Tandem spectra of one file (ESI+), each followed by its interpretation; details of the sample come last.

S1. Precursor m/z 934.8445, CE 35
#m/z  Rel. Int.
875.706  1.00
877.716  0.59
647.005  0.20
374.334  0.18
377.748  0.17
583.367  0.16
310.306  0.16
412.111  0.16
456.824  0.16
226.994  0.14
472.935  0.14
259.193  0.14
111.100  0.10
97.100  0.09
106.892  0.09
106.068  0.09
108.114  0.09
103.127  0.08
Not annotated. Retention 11.6 min.

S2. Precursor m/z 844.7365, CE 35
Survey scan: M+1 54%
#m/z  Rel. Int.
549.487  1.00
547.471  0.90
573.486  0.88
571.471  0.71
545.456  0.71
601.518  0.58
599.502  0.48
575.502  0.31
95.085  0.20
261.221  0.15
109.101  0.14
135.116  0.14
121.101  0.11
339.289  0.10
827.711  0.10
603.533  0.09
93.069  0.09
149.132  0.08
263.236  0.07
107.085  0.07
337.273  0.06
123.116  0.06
[M+NH4]+ of TG 50:4, C53H94O6 (rule-based lipid annotation). Retention 11.7 min.
Annotated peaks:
- 93.069: C7H9+
- 95.085: C7H11+
- 107.085: C8H11+
- 109.101: C8H13+
- 121.101: C9H13+
- 123.116: C9H15+
- 135.116: C10H15+
- 149.132: C11H17+
- 261.221: C18H29O+
- 263.236: C18H31O+
- 337.273: C21H37O3+
- 339.289: C21H39O3+
- 545.456: C35H61O4+
- 547.471: C35H63O4+
- 549.487: C35H65O4+
- 571.471: C37H63O4+
- 573.486: C37H65O4+
- 575.502: C37H67O4+
- 599.502: C39H67O4+
- 601.518: C39H69O4+
- 603.533: C39H71O4+
- 827.711: C53H95O6+ loss of NH3

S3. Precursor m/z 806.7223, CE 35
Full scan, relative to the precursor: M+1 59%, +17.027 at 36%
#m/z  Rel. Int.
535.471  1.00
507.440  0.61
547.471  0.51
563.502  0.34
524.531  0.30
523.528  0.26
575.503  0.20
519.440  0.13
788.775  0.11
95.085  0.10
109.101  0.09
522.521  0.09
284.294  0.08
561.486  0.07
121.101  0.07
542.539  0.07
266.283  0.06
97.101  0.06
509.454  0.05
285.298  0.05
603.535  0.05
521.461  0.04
[M+NH4]+ of TG 47:2, C50H92O6 (rule-based lipid annotation). Only the total of carbons and double bonds is known. Retention 11.6 min.
Annotated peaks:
- 95.085: C7H11+
- 97.101: C7H13+
- 109.101: C8H13+
- 121.101: C9H13+
- 266.283: C18H36N+
- 284.294: C18H38NO+
- 507.440: C32H59O4+
- 509.454: C32H61O4+
- 519.440: C33H59O4+
- 522.521: C34H68NO2+
- 524.531: C38H68+•
- 535.471: C34H63O4+
- 547.471: C35H63O4+
- 561.486: C36H65O4+
- 563.502: C36H67O4+
- 575.503: C37H67O4+
- 603.535: C39H71O4+

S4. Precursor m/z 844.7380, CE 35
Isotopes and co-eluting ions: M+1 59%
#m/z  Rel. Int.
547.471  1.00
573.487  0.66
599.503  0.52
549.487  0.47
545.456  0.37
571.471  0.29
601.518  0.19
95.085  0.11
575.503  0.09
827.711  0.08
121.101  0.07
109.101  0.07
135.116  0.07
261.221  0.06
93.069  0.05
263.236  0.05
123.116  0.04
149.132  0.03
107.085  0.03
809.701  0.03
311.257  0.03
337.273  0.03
Lipid: TG 50:4 (C53H94O6, [M+NH4]+). Retention 11.6 min.
Annotated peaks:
- 93.069: C7H9+
- 95.085: C7H11+
- 109.101: C8H13+
- 121.101: C9H13+
- 123.116: C9H15+
- 135.116: C10H15+
- 261.221: C18H29O+
- 263.236: C18H31O+
- 545.456: C35H61O4+
- 547.471: C35H63O4+
- 549.487: C35H65O4+
- 571.471: C37H63O4+
- 573.487: C37H65O4+
- 575.503: C37H67O4+
- 599.503: C39H67O4+
- 601.518: C39H69O4+
- 827.711: C53H95O6+ loss of NH3

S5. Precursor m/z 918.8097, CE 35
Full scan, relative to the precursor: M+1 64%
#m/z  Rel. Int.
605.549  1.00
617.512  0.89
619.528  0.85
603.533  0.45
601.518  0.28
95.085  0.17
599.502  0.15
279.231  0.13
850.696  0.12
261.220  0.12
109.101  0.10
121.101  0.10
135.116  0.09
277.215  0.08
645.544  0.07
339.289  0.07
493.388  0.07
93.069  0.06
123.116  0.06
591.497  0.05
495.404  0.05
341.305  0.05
Ion C57H108NO7+, likely [M+NH4]+ of C57H104O7; structure open. Likely class: Glycerolipids. Estimated probability 0.97. Retention 11.6 min.
Annotated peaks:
- 93.069: C7H9+
- 95.085: C7H11+
- 109.101: C8H13+
- 121.101: C9H13+
- 123.116: C9H15+
- 135.116: C10H15+
- 261.220: C18H29O+
- 277.215: C18H29O2+
- 279.231: C18H31O2+
- 339.289: C21H39O3+
- 341.305: C21H41O3+
- 493.388: C30H53O5+
- 495.404: C30H55O5+
- 591.497: C37H67O5+
- 601.518: C39H69O4+
- 603.533: C39H71O4+
- 605.549: C39H73O4+
- 617.512: C39H69O5+
- 619.528: C39H71O5+
- 645.544: C41H73O5+

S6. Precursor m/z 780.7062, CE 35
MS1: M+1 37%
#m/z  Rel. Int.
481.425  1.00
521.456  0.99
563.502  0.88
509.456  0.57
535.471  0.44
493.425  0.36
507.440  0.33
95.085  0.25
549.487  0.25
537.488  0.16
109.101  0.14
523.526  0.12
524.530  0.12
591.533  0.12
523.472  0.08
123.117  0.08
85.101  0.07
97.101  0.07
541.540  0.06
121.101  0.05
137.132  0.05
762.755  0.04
triacylglycerol; TG 45:1; C48H90O6; [M+NH4]+. Retention 11.6 min.
Annotated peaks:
- 85.101: C6H13+
- 95.085: C7H11+
- 97.101: C7H13+
- 109.101: C8H13+
- 121.101: C9H13+
- 123.117: C9H15+
- 137.132: C10H17+
- 481.425: C30H57O4+
- 493.425: C31H57O4+
- 507.440: C32H59O4+
- 509.456: C32H61O4+
- 521.456: C33H61O4+
- 523.472: C33H63O4+
- 535.471: C34H63O4+
- 537.488: C34H65O4+
- 549.487: C35H65O4+
- 563.502: C36H67O4+
- 591.533: C38H71O4+

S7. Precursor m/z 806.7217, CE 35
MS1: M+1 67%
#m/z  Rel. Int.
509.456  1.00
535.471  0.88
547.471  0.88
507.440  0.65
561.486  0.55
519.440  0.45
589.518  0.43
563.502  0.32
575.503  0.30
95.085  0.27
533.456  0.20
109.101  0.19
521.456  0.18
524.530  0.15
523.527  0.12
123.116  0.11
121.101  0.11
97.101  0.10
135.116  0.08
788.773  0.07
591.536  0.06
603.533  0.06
Lipid: TG 47:2 (C50H92O6, [M+NH4]+). Only the total of carbons and double bonds is known. Retention 11.6 min.
Annotated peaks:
- 95.085: C7H11+
- 97.101: C7H13+
- 109.101: C8H13+
- 121.101: C9H13+
- 123.116: C9H15+
- 135.116: C10H15+
- 507.440: C32H59O4+
- 509.456: C32H61O4+
- 519.440: C33H59O4+
- 521.456: C33H61O4+
- 524.530: C38H68+•
- 533.456: C34H61O4+
- 535.471: C34H63O4+
- 547.471: C35H63O4+
- 561.486: C36H65O4+
- 563.502: C36H67O4+
- 575.503: C37H67O4+
- 589.518: C38H69O4+
- 603.533: C39H71O4+

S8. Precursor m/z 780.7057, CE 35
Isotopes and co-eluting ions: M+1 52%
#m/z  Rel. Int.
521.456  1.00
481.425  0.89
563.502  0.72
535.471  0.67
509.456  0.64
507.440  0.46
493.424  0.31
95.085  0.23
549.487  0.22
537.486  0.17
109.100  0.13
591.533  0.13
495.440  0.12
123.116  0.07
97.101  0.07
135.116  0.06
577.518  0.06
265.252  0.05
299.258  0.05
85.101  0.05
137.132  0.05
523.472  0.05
Lipid: TG 45:1 (C48H90O6, [M+NH4]+). Retention 11.6 min.
Annotated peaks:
- 85.101: C6H13+
- 95.085: C7H11+
- 97.101: C7H13+
- 109.100: C8H13+
- 123.116: C9H15+
- 135.116: C10H15+
- 137.132: C10H17+
- 265.252: C18H33O+
- 299.258: C18H35O3+
- 481.425: C30H57O4+
- 493.424: C31H57O4+
- 495.440: C31H59O4+
- 507.440: C32H59O4+
- 509.456: C32H61O4+
- 521.456: C33H61O4+
- 523.472: C33H63O4+
- 535.471: C34H63O4+
- 537.486: C34H65O4+
- 549.487: C35H65O4+
- 563.502: C36H67O4+
- 577.518: C37H69O4+
- 591.533: C38H71O4+

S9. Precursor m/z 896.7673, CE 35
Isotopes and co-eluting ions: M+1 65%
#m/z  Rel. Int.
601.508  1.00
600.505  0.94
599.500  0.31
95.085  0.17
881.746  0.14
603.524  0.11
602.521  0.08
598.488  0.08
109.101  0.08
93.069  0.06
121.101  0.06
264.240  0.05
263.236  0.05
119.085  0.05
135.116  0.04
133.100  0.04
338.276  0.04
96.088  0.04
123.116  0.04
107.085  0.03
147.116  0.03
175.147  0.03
Lipid: TG 54:6 (C57H98O6, [M+NH4]+). Retention 11.6 min.
Annotated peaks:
- 93.069: C7H9+
- 95.085: C7H11+
- 109.101: C8H13+
- 119.085: C9H11+
- 121.101: C9H13+
- 133.100: C10H13+
- 135.116: C10H15+
- 263.236: C18H31O+
- 599.500: C39H67O4+
- 881.746: C56H99NO6+•

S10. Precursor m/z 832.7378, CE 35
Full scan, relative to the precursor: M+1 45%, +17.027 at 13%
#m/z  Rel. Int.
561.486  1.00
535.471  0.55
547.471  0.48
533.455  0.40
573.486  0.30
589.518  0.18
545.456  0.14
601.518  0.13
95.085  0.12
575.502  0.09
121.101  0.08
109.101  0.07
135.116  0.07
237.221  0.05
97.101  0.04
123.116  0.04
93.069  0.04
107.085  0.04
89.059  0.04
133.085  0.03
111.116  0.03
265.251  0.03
Level 3: TG 49:3 | C52H94O6 | [M+NH4]+. Retention 11.7 min.
Annotated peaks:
- 93.069: C7H9+
- 95.085: C7H11+
- 97.101: C7H13+
- 109.101: C8H13+
- 121.101: C9H13+
- 123.116: C9H15+
- 135.116: C10H15+
- 237.221: C16H29O+
- 533.455: C34H61O4+
- 535.471: C34H63O4+
- 545.456: C35H61O4+
- 547.471: C35H63O4+
- 561.486: C36H65O4+
- 573.486: C37H65O4+
- 575.502: C37H67O4+
- 589.518: C38H69O4+
- 601.518: C39H69O4+

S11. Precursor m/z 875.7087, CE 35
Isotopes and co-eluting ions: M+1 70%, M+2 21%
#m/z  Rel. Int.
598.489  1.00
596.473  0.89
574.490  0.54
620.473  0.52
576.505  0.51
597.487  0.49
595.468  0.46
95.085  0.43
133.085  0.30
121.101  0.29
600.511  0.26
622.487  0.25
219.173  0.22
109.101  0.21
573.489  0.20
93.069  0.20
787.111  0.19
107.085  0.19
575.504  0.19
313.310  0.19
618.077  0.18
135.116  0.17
Best ion formula, uncertain: C55H96NaO6+. Retention 11.7 min.
Annotated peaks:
- 93.069: C7H9+
- 95.085: C7H11+
- 107.085: C8H11+
- 109.101: C8H13+
- 121.101: C9H13+
- 135.116: C10H15+
- 219.173: C15H23O+
- 313.310: C20H41O2+
- 575.504: C37H67O4+
- 595.468: C37H64NaO4+
- 597.487: C39H65O4+
- 598.489: C37H67NaO4+•
- 600.511: C39H68O4+•
- 620.473: C39H65NaO4+•

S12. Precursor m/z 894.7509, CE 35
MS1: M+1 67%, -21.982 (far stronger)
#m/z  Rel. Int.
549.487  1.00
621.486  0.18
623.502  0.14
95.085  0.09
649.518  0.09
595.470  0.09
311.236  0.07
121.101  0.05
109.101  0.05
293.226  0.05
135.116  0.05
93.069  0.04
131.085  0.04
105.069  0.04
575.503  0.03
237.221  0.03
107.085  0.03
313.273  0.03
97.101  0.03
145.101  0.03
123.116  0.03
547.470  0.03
Ion C57H100NO6+, likely [M+NH4]+ of C57H96O6; structure open. Likely class: Glycerolipids. Estimated probability 0.97. Retention 11.6 min.
Annotated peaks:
- 93.069: C7H9+
- 95.085: C7H11+
- 109.101: C8H13+
- 121.101: C9H13+
- 135.116: C10H15+
- 293.226: C22H29+
- 311.236: C22H31O+
- 549.487: C35H65O4+
- 595.470: C39H63O4+
- 621.486: C41H65O4+
- 623.502: C41H67O4+
- 649.518: C43H69O4+

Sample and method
MS platform: Obitrap ID-X Tribrid
Sample metadata: run type: pooled QC; method: reversed-phase C18, positive ESI, lipidomics; material: Bone
Title: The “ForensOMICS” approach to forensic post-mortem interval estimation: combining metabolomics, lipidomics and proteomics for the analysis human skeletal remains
